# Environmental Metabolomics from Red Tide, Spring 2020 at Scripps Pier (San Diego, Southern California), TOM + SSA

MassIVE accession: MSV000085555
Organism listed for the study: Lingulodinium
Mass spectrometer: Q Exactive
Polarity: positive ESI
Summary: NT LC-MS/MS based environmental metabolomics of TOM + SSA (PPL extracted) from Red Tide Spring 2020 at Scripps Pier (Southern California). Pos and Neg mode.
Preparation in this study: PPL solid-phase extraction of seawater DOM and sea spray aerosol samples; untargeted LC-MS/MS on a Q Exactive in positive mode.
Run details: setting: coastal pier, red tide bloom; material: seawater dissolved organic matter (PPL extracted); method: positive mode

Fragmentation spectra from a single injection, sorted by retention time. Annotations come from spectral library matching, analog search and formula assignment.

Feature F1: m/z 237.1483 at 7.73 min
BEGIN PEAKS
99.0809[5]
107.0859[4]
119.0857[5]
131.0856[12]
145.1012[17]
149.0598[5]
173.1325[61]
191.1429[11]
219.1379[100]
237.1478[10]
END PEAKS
C14H21O3+; most likely C14H20O3 as [M+H]+. No structure assigned. Estimated probability 0.97.
Peaks: 99.0809: C6H11O+ | 107.0859: C8H11+ | 119.0857: C9H11+ | 131.0856: C10H11+ | 145.1012: C11H13+ (loss of C3H8O3) | 149.0598: C9H9O2+ (loss of C5H12O) | 173.1325: C13H17+ (loss of CH2O2 + H2O) | 191.1429: C13H19O+ (loss of CH2O2) | 219.1379: C14H19O2+ (loss of H2O) | 237.1478: C14H21O3+ precursor

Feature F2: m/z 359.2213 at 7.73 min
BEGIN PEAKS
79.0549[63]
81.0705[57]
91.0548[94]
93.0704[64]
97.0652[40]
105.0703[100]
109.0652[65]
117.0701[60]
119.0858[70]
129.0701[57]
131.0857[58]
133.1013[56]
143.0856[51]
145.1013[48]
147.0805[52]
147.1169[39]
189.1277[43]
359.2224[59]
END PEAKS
C22H31O4+; most likely C22H30O4 as [M+H]+. No structure assigned. Estimated probability 0.94.
Structure candidates for C22H30O4 [M+H]+, most likely first: Canrenoic acid, CC12CCC(=O)C=C1C=CC1C2CCC2(C)C1CCC2(O)CCC(=O)O, p=23% | 13-epi-13-J4-NeuroP, CCC1C(=O)C=CC1C=CC(O)CC=CCC=CCC=CCCC(=O)O, p=4% | something else, p=73%
Peaks: 79.0549: C6H7+ | 81.0705: C6H9+ | 91.0548: C7H7+ | 93.0704: C7H9+ | 97.0652: C6H9O+ | 105.0703: C8H9+ | 109.0652: C7H9O+ | 117.0701: C9H9+ | 119.0858: C9H11+ | 129.0701: C10H9+ | 131.0857: C10H11+ | 133.1013: C10H13+ | 143.0856: C11H11+ | 145.1013: C11H13+ | 147.0805: C10H11O+ | 147.1169: C11H15+ | 189.1277: C13H17O+ | 359.2224: C22H31O4+ precursor

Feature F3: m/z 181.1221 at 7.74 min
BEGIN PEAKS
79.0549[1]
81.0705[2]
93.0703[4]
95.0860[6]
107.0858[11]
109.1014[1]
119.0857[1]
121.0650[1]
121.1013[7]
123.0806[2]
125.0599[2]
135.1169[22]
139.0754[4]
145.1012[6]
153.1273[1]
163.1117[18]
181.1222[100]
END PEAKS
C11H16O2, seen as [M+H]+. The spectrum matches Dihydroactinidiolide, CC1(C)CCCC2(C)OC(=O)C=C12 (MSI level 2). (Benzofurans).
Peaks: 79.0549: C6H7+ | 81.0705: C6H9+ | 93.0703: C7H9+ (loss of C4H8O2) | 95.0860: C7H11+ (loss of C4H6O2) | 107.0858: C8H11+ (loss of C3H6O2) | 109.1014: C8H13+ (loss of C3H4O2) | 119.0857: C9H11+ (loss of C2H6O2) | 121.0650: C8H9O+ (loss of C3H8O) | 121.1013: C9H13+ (loss of C2H4O2) | 123.0806: C8H11O+ (loss of C3H6O) | 125.0599: C7H9O2+ (loss of C4H8) | 135.1169: C10H15+ (loss of CH2O2) | 139.0754: C8H11O2+ (loss of C3H6) | 145.1012: C11H13+ (loss of 2 H2O) | 153.1273: C10H17O+ (loss of CO) | 163.1117: C11H15O+ (loss of H2O) | 181.1222: C11H17O2+ precursor

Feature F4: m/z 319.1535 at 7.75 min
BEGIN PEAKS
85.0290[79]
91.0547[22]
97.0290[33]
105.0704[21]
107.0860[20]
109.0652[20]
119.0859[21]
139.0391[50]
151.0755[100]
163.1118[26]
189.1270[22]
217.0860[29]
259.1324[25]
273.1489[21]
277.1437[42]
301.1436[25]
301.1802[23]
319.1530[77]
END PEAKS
Ion formula C18H23O5+; adduct and structure open. Estimated probability 0.99.
Peaks: 85.0290: C4H5O2+ | 91.0547: C7H7+ | 97.0290: C5H5O2+ | 105.0704: C8H9+ | 107.0860: C8H11+ | 109.0652: C7H9O+ | 119.0859: C9H11+ | 139.0391: C7H7O3+ | 151.0755: C9H11O2+ | 163.1118: C11H15O+ | 189.1270: C13H17O+ | 217.0860: C13H13O3+ | 273.1489: C17H21O3+ (loss of CH2O2) | 277.1437: C16H21O4+ (loss of C2H2O) | 301.1436: C18H21O4+ (loss of H2O) | 319.1530: C18H23O5+ precursor

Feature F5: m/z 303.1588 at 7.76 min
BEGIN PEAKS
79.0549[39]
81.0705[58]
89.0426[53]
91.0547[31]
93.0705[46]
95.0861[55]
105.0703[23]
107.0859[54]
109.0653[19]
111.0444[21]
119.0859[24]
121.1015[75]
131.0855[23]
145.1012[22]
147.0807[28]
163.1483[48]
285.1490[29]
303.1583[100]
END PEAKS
Ion formula C18H23O4+; adduct and structure open. Estimated probability 0.98.
Peaks: 79.0549: C6H7+ | 81.0705: C6H9+ | 91.0547: C7H7+ | 93.0705: C7H9+ | 95.0861: C7H11+ | 105.0703: C8H9+ | 107.0859: C8H11+ | 109.0653: C7H9O+ | 111.0444: C6H7O2+ | 119.0859: C9H11+ | 121.1015: C9H13+ | 131.0855: C10H11+ | 145.1012: C11H13+ | 147.0807: C10H11O+ | 163.1483: C12H19+ | 285.1490: C18H21O3+ (loss of H2O) | 303.1583: C18H23O4+ precursor

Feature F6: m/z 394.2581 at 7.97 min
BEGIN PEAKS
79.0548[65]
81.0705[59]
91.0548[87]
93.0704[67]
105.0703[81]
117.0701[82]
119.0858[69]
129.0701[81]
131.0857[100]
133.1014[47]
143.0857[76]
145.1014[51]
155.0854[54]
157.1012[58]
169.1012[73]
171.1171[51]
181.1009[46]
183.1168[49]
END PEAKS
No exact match. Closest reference: Iloprost, CC#CCC(C)C(O)C=CC1C(O)CC2CC(=CCCCC(=O)O)CC21 ([M+NH4]+ 378.2639), shifted by +15.9949 (+O). Ion C22H36NO5+, neutral C22H32O5. The scaffold is a hypothesis.
Peaks: 79.0548: C6H7+ | 81.0705: C6H9+ | 91.0548: C7H7+ | 93.0704: C7H9+ | 105.0703: C8H9+ | 117.0701: C9H9+ | 119.0858: C9H11+ | 129.0701: C10H9+ | 131.0857: C10H11+ | 133.1014: C10H13+ | 143.0857: C11H11+ | 145.1014: C11H13+ | 155.0854: C12H11+ | 157.1012: C12H13+ | 169.1012: C13H13+ | 171.1171: C13H15+ | 181.1009: C14H13+ | 183.1168: C14H15+

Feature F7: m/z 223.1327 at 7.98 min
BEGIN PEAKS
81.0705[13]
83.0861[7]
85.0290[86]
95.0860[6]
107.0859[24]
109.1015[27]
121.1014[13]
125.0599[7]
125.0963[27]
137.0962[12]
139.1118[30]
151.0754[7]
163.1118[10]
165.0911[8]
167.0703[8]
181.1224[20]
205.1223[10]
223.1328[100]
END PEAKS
Ion formula C13H19O3+; adduct and structure open. Estimated probability 1.00.
Peaks: 81.0705: C6H9+ | 83.0861: C6H11+ | 85.0290: C4H5O2+ | 95.0860: C7H11+ | 107.0859: C8H11+ | 109.1015: C8H13+ | 121.1014: C9H13+ | 125.0599: C7H9O2+ (loss of C6H10O) | 125.0963: C8H13O+ (loss of C5H6O2) | 137.0962: C9H13O+ (loss of C4H6O2) | 139.1118: C9H15O+ (loss of C4H4O2) | 151.0754: C9H11O2+ (loss of C4H8O) | 163.1118: C11H15O+ (loss of C2H4O2) | 165.0911: C10H13O2+ (loss of C3H6O) | 167.0703: C9H11O3+ (loss of C4H8) | 181.1224: C11H17O2+ (loss of C2H2O) | 205.1223: C13H17O2+ (loss of H2O) | 223.1328: C13H19O3+ precursor

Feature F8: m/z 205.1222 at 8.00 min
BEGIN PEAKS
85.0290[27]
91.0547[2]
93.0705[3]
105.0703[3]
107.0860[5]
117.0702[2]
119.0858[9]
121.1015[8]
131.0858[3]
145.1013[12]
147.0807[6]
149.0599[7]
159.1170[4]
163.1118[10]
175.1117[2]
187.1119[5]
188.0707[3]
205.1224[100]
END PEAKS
Ion formula C13H17O2+; adduct and structure open. Estimated probability 1.00.
Peaks: 85.0290: C4H5O2+ | 91.0547: C7H7+ | 93.0705: C7H9+ | 105.0703: C8H9+ | 107.0860: C8H11+ (loss of C5H6O2) | 117.0702: C9H9+ (loss of C4H8O2) | 119.0858: C9H11+ (loss of C4H6O2) | 121.1015: C9H13+ (loss of C4H4O2) | 131.0858: C10H11+ (loss of C3H6O2) | 145.1013: C11H13+ (loss of C2H4O2) | 147.0807: C10H11O+ (loss of C3H6O) | 149.0599: C9H9O2+ (loss of C4H8) | 159.1170: C12H15+ (loss of CH2O2) | 163.1118: C11H15O+ (loss of C2H2O) | 175.1117: C12H15O+ (loss of CH2O) | 187.1119: C13H15O+ (loss of H2O) | 205.1224: C13H17O2+ precursor

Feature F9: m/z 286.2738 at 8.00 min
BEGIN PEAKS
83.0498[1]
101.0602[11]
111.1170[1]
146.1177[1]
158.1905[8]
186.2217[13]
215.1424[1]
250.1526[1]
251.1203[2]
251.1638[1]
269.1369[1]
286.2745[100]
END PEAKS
Ion formula C17H36NO2+; adduct and structure open. Estimated probability 1.00.
Structure candidates for C17H36NO2 [M]+, most likely first: CCCCCCCCCC[N+](C)(C)CCCCC(=O)O (in silico), p=14% | something else, p=86%
Peaks: 83.0498: C5H7O+ | 101.0602: C5H9O2+ | 111.1170: C8H15+ | 146.1177: C7H16NO2+ | 158.1905: C10H24N+ | 186.2217: C12H28N+ | 286.2745: C17H36NO2+ precursor

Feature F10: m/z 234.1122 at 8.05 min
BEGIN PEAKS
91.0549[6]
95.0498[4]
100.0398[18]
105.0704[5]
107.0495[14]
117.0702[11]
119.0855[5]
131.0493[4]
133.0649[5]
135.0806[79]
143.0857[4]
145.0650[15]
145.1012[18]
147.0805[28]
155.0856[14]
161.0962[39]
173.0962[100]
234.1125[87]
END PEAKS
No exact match. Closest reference: Metaxalone, Cc1cc(C)cc(OCC2CNC(=O)O2)c1 ([M+H]+ 222.1125), shifted by +12.0000 (+C). Formula C13H15NO3, [M+H]+. The link is tentative.
Peaks: 91.0549: C7H7+ | 95.0498: C6H7O+ | 100.0398: C4H6NO2+ | 105.0704: C8H9+ | 107.0495: C7H7O+ | 117.0702: C9H9+ | 119.0855: C9H11+ | 131.0493: C9H7O+ | 135.0806: C9H11O+ (loss of C4H5NO2) | 143.0857: C11H11+ (loss of C2H5NO3) | 145.0650: C10H9O+ (loss of C3H7NO2) | 145.1012: C11H13+ (loss of C2H3NO3) | 147.0805: C10H11O+ (loss of C3H5NO2) | 155.0856: C12H11+ (loss of CH5NO3) | 161.0962: C11H13O+ (loss of C2H3NO2) | 173.0962: C12H13O+ (loss of CH3NO2) | 234.1125: C13H16NO3+ precursor

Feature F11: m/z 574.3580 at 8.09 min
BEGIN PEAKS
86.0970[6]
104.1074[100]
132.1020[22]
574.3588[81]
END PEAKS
Formula only (level 4): C29H51NO10, [M+H]+.
Peaks: 86.0970: C5H12N+ | 104.1074: C5H14NO+ | 132.1020: C6H14NO2+ | 574.3588: C29H52NO10+ precursor

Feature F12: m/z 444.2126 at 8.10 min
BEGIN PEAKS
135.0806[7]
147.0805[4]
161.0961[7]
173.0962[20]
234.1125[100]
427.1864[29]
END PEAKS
Ion formula C23H30N3O6+; adduct and structure open. Likely class: Benzene and substituted derivatives. Estimated probability 1.00.
Peaks: 135.0806: C9H11O+ | 147.0805: C10H11O+ | 161.0961: C11H13O+ | 173.0962: C12H13O+ | 234.1125: C13H16NO3+ | 427.1864: C23H27N2O6+ (loss of NH3)

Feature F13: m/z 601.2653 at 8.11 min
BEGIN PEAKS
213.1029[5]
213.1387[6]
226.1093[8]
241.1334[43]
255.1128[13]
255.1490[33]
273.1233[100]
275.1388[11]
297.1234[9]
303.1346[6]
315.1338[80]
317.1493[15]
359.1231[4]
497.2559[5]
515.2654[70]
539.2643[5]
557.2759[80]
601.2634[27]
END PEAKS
C33H37N4O7+; most likely C33H36N4O7 as [M+H]+. No structure assigned. Likely class: Tetrapyrroles and derivatives. Estimated probability 0.98.
Peaks: 213.1029: C13H13N2O+ | 213.1387: C14H17N2+ | 241.1334: C15H17N2O+ | 255.1128: C15H15N2O2+ | 255.1490: C16H19N2O+ | 273.1233: C15H17N2O3+ | 275.1388: C15H19N2O3+ | 297.1234: C17H17N2O3+ | 303.1346: C16H19N2O4+ | 315.1338: C17H19N2O4+ | 317.1493: C17H21N2O4+ | 515.2654: C30H35N4O4+ (loss of C3H2O3) | 557.2759: C32H37N4O5+ (loss of CO2) | 601.2634: C33H37N4O7+ precursor

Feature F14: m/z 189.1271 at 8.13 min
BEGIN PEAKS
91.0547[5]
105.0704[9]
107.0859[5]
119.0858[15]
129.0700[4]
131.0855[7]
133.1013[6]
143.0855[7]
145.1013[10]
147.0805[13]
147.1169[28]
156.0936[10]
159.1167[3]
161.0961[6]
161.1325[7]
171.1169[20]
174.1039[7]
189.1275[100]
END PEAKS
Ion formula C13H17O+; adduct and structure open. Estimated probability 1.00.
Peaks: 91.0547: C7H7+ (loss of C6H10O) | 105.0704: C8H9+ (loss of C5H8O) | 107.0859: C8H11+ (loss of C5H6O) | 119.0858: C9H11+ (loss of C4H6O) | 129.0700: C10H9+ (loss of C3H8O) | 131.0855: C10H11+ (loss of C3H6O) | 133.1013: C10H13+ (loss of C3H4O) | 143.0855: C11H11+ (loss of C2H6O) | 145.1013: C11H13+ (loss of C2H4O) | 147.0805: C10H11O+ (loss of C3H6) | 147.1169: C11H15+ (loss of C2H2O) | 156.0936: C12H12+• | 159.1167: C12H15+ (loss of CH2O) | 161.0961: C11H13O+ (loss of C2H4) | 161.1325: C12H17+ (loss of CO) | 171.1169: C13H15+ (loss of H2O) | 174.1039: C12H14O+• | 189.1275: C13H17O+ precursor

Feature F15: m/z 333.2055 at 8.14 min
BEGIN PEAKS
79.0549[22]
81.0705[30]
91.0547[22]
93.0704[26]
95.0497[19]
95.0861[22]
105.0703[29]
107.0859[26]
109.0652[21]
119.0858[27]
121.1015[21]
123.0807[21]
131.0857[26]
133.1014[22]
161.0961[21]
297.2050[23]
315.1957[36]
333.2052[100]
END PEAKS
Ion formula C20H29O4+; adduct and structure open. Estimated probability 1.00.
Peaks: 79.0549: C6H7+ | 81.0705: C6H9+ | 91.0547: C7H7+ | 93.0704: C7H9+ | 95.0497: C6H7O+ | 95.0861: C7H11+ | 105.0703: C8H9+ | 107.0859: C8H11+ | 109.0652: C7H9O+ | 119.0858: C9H11+ | 121.1015: C9H13+ | 123.0807: C8H11O+ | 131.0857: C10H11+ | 133.1014: C10H13+ | 161.0961: C11H13O+ | 315.1957: C20H27O3+ (loss of H2O) | 333.2052: C20H29O4+ precursor

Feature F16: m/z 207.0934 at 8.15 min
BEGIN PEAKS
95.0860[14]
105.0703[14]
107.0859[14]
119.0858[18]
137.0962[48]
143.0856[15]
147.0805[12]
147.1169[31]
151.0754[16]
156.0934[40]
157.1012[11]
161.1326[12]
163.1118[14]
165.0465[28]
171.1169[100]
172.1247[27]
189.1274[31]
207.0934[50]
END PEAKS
Ion formula C13H16Cl+; adduct and structure open. This ion alone may not settle the call. Estimated probability 0.93.
Peaks: 95.0860: C7H11+ | 105.0703: C8H9+ | 107.0859: C8H11+ | 119.0858: C9H11+ (loss of C4H5Cl) | 143.0856: C11H11+ (loss of C2H5Cl) | 147.1169: C11H15+ (loss of C2HCl) | 157.1012: C12H13+ (loss of CH3Cl) | 165.0465: C10H10Cl+ (loss of C3H6) | 171.1169: C13H15+ (loss of HCl) | 172.1247: C13H16+• | 207.0934: C13H16Cl+ precursor

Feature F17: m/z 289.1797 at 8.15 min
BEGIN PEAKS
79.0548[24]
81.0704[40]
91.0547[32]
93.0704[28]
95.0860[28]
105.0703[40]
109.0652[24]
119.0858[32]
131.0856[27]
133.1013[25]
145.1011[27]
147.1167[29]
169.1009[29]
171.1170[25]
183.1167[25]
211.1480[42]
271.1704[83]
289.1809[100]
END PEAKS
Ion formula C18H25O3+; adduct and structure open. Estimated probability 1.00.
Peaks: 79.0548: C6H7+ | 81.0704: C6H9+ | 91.0547: C7H7+ | 93.0704: C7H9+ | 95.0860: C7H11+ | 105.0703: C8H9+ | 109.0652: C7H9O+ | 119.0858: C9H11+ | 131.0856: C10H11+ | 133.1013: C10H13+ | 145.1011: C11H13+ | 147.1167: C11H15+ | 169.1009: C13H13+ | 171.1170: C13H15+ | 183.1167: C14H15+ | 211.1480: C16H19+ (loss of C2H6O3) | 271.1704: C18H23O2+ (loss of H2O) | 289.1809: C18H25O3+ precursor

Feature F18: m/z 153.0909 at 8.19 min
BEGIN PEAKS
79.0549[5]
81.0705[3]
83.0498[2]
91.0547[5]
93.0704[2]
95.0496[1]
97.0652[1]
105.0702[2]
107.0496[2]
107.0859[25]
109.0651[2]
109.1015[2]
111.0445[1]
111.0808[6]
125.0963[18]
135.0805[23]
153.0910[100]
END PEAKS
Ion formula C9H13O2+; adduct and structure open. Estimated probability 1.00.
Peaks: 79.0549: C6H7+ (loss of C3H6O2) | 81.0705: C6H9+ (loss of C3H4O2) | 83.0498: C5H7O+ (loss of C4H6O) | 91.0547: C7H7+ (loss of C2H6O2) | 93.0704: C7H9+ (loss of C2H4O2) | 95.0496: C6H7O+ (loss of C3H6O) | 97.0652: C6H9O+ (loss of C3H4O) | 105.0702: C8H9+ (loss of CH4O2) | 107.0496: C7H7O+ (loss of C2H6O) | 107.0859: C8H11+ (loss of CH2O2) | 109.0651: C7H9O+ (loss of C2H4O) | 109.1015: C8H13+ (loss of CO2) | 111.0445: C6H7O2+ (loss of C3H6) | 111.0808: C7H11O+ (loss of C2H2O) | 125.0963: C8H13O+ (loss of CO) | 135.0805: C9H11O+ (loss of H2O) | 153.0910: C9H13O2+ precursor

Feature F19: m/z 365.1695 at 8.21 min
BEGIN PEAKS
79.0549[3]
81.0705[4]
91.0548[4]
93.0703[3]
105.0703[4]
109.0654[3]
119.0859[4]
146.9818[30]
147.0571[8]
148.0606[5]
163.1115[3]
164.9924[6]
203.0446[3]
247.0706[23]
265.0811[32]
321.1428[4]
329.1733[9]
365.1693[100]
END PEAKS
C14H31NaO7P+; most likely C14H31O7P as [M+Na]+. No structure assigned. Estimated probability 0.97.
Structure candidates for C14H31O7P [M+Na]+, most likely first: bis(2-butoxyethyl) 2-hydroxyethyl phosphate, CCCCOCCOP(=O)(OCCO)OCCOCCCC, p=47% | something else, p=53%
Peaks: 79.0549: C6H7+ | 81.0705: C6H9+ | 91.0548: C7H7+ | 93.0703: C7H9+ | 105.0703: C8H9+ | 109.0654: C7H9O+ | 119.0859: C9H11+ | 146.9818: C2H5NaO4P+ | 163.1115: C11H15O+ | 164.9924: C2H7NaO5P+ | 203.0446: C6H13NaO4P+ | 247.0706: C8H17NaO5P+ | 265.0811: C8H19NaO6P+ | 329.1733: C13H30O7P+ (loss of CHNa) | 365.1693: C14H31NaO7P+ precursor

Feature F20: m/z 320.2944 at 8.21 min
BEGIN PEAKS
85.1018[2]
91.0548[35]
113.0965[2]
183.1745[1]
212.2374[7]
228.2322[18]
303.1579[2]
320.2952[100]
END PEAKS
Ion formula C21H38NO+; adduct and structure open. Estimated probability 1.00.
Peaks: 85.1018: C6H13+ | 91.0548: C7H7+ | 113.0965: C7H13O+ | 183.1745: C12H23O+ | 212.2374: C14H30N+ | 228.2322: C14H30NO+ (loss of C7H8) | 320.2952: C21H38NO+ precursor

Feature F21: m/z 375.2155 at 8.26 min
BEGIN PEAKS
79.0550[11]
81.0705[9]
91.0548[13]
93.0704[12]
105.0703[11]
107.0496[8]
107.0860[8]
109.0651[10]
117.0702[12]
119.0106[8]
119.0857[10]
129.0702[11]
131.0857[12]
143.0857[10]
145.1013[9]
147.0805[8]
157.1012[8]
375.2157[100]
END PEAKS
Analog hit: Bufarenogin | CC12CCC(O)CC1CCC1C2C(=O)C(O)C2(C)C(c3ccc(=O)oc3)CCC12O | [M+H]+ | delta -42.0106 | -C2H2O. So [M+H]+ of C22H30O5. The link is tentative.
Peaks: 79.0550: C6H7+ | 81.0705: C6H9+ | 91.0548: C7H7+ | 93.0704: C7H9+ | 105.0703: C8H9+ | 107.0496: C7H7O+ | 107.0860: C8H11+ | 109.0651: C7H9O+ | 117.0702: C9H9+ | 119.0857: C9H11+ | 129.0702: C10H9+ | 131.0857: C10H11+ | 143.0857: C11H11+ | 145.1013: C11H13+ | 147.0805: C10H11O+ | 157.1012: C12H13+ | 375.2157: C22H31O5+ precursor

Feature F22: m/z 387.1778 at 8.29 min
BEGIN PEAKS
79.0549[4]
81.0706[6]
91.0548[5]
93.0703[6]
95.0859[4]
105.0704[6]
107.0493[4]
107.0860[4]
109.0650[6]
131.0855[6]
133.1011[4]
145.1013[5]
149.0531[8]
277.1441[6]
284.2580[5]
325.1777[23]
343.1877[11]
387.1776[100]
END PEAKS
C20H28NaO6+; most likely C20H28O6 as [M+Na]+. No structure assigned. Estimated probability 0.95.
Peaks: 79.0549: C6H7+ | 81.0706: C6H9+ | 91.0548: C7H7+ | 93.0703: C7H9+ | 95.0859: C7H11+ | 105.0704: C8H9+ | 107.0493: C7H7O+ | 107.0860: C8H11+ | 109.0650: C7H9O+ | 131.0855: C10H11+ | 133.1011: C10H13+ | 145.1013: C11H13+ | 277.1441: C16H21O4+ | 325.1777: C19H26NaO3+ (loss of CH2O3) | 343.1877: C19H28NaO4+ (loss of CO2) | 387.1776: C20H28NaO6+ precursor

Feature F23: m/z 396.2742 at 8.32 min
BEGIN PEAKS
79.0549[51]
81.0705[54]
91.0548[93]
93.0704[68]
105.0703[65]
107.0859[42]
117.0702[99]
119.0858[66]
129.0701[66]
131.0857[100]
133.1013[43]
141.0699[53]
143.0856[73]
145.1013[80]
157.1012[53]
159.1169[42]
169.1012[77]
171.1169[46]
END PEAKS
Ion formula C22H38NO5+; adduct and structure open. Estimated probability 1.00.
Peaks: 79.0549: C6H7+ | 81.0705: C6H9+ | 91.0548: C7H7+ | 93.0704: C7H9+ | 105.0703: C8H9+ | 107.0859: C8H11+ | 117.0702: C9H9+ | 119.0858: C9H11+ | 129.0701: C10H9+ | 131.0857: C10H11+ | 133.1013: C10H13+ | 141.0699: C11H9+ | 143.0856: C11H11+ | 145.1013: C11H13+ | 157.1012: C12H13+ | 159.1169: C12H15+ | 169.1012: C13H13+ | 171.1169: C13H15+

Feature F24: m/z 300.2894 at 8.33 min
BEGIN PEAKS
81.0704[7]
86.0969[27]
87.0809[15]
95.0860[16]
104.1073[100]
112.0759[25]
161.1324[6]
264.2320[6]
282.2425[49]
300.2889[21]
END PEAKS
C18H38NO2+; most likely C18H37NO2 as [M+H]+. No structure assigned. Estimated probability 0.92.
Structure candidates for C18H37NO2 [M+H]+, most likely first: CCCCCCCCCCCCC(=O)NCCCCCO (in silico), p=13% | N-dodecyl-6-hydroxyhexanamide, CCCCCCCCCCCCNC(=O)CCCCCO, p=7% | 5-aminopentyl tridecanoate, CCCCCCCCCCCCC(=O)OCCCCCN, p=4% | something else, p=76%
Peaks: 81.0704: C6H9+ | 86.0969: C5H12N+ | 87.0809: C5H11O+ | 95.0860: C7H11+ | 104.1073: C5H14NO+ | 112.0759: C6H10NO+ | 161.1324: C12H17+ | 300.2889: C18H38NO2+ precursor

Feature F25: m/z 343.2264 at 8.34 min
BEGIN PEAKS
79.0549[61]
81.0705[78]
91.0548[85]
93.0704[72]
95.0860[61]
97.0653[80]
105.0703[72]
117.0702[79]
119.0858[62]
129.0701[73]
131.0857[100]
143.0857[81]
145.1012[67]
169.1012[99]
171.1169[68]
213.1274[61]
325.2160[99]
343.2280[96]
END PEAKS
Ion formula C22H31O3+; adduct and structure open. Estimated probability 1.00.
Peaks: 79.0549: C6H7+ | 81.0705: C6H9+ | 91.0548: C7H7+ | 93.0704: C7H9+ | 95.0860: C7H11+ | 97.0653: C6H9O+ | 105.0703: C8H9+ | 117.0702: C9H9+ | 119.0858: C9H11+ | 129.0701: C10H9+ | 131.0857: C10H11+ | 143.0857: C11H11+ | 145.1012: C11H13+ | 169.1012: C13H13+ | 171.1169: C13H15+ | 213.1274: C15H17O+ | 325.2160: C22H29O2+ (loss of H2O) | 343.2280: C22H31O3+ precursor

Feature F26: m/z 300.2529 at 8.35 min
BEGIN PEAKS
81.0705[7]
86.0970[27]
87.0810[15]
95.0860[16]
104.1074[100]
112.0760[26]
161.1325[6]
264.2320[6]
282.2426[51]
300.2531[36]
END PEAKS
C17H34NO3+; most likely C17H33NO3 as [M+H]+. No structure assigned. Estimated probability 0.93.
Peaks: 81.0705: C6H9+ | 86.0970: C5H12N+ | 87.0810: C5H11O+ | 95.0860: C7H11+ | 104.1074: C5H14NO+ | 112.0760: C6H10NO+ | 161.1325: C12H17+ | 264.2320: C17H30NO+ (loss of 2 H2O) | 282.2426: C17H32NO2+ (loss of H2O) | 300.2531: C17H34NO3+ precursor

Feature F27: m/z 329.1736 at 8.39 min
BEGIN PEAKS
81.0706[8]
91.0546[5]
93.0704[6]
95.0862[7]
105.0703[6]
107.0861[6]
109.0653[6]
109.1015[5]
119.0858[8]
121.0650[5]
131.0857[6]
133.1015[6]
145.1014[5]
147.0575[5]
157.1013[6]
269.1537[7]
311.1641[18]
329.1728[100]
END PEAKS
Unassigned.

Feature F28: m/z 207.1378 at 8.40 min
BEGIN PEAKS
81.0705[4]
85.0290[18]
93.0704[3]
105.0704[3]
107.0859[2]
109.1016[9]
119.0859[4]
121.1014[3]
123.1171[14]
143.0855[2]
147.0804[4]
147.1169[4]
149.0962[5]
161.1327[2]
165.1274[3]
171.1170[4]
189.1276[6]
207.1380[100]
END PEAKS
Ion formula C13H19O2+; adduct and structure open. Estimated probability 0.99.
Peaks: 81.0705: C6H9+ | 85.0290: C4H5O2+ | 93.0704: C7H9+ | 105.0704: C8H9+ | 107.0859: C8H11+ | 109.1016: C8H13+ (loss of C5H6O2) | 119.0859: C9H11+ (loss of C4H8O2) | 121.1014: C9H13+ (loss of C4H6O2) | 123.1171: C9H15+ (loss of C4H4O2) | 143.0855: C11H11+ (loss of C2H8O2) | 147.0804: C10H11O+ (loss of C3H8O) | 147.1169: C11H15+ (loss of C2H4O2) | 149.0962: C10H13O+ (loss of C3H6O) | 161.1327: C12H17+ (loss of CH2O2) | 165.1274: C11H17O+ (loss of C2H2O) | 171.1170: C13H15+ (loss of 2 H2O) | 189.1276: C13H17O+ (loss of H2O) | 207.1380: C13H19O2+ precursor

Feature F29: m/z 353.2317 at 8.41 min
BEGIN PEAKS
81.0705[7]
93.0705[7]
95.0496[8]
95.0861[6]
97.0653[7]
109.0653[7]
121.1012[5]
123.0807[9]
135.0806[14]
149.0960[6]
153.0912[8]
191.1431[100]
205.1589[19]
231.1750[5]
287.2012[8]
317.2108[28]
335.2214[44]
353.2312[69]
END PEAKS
Ion formula C20H33O5+; adduct and structure open. Estimated probability 1.00.
Peaks: 81.0705: C6H9+ | 93.0705: C7H9+ | 95.0496: C6H7O+ | 95.0861: C7H11+ | 97.0653: C6H9O+ | 109.0653: C7H9O+ | 121.1012: C9H13+ | 123.0807: C8H11O+ | 135.0806: C9H11O+ | 149.0960: C10H13O+ | 153.0912: C9H13O2+ | 191.1431: C13H19O+ | 205.1589: C14H21O+ | 231.1750: C16H23O+ | 287.2012: C19H27O2+ (loss of CH6O3) | 317.2108: C20H29O3+ (loss of 2 H2O) | 335.2214: C20H31O4+ (loss of H2O) | 353.2312: C20H33O5+ precursor
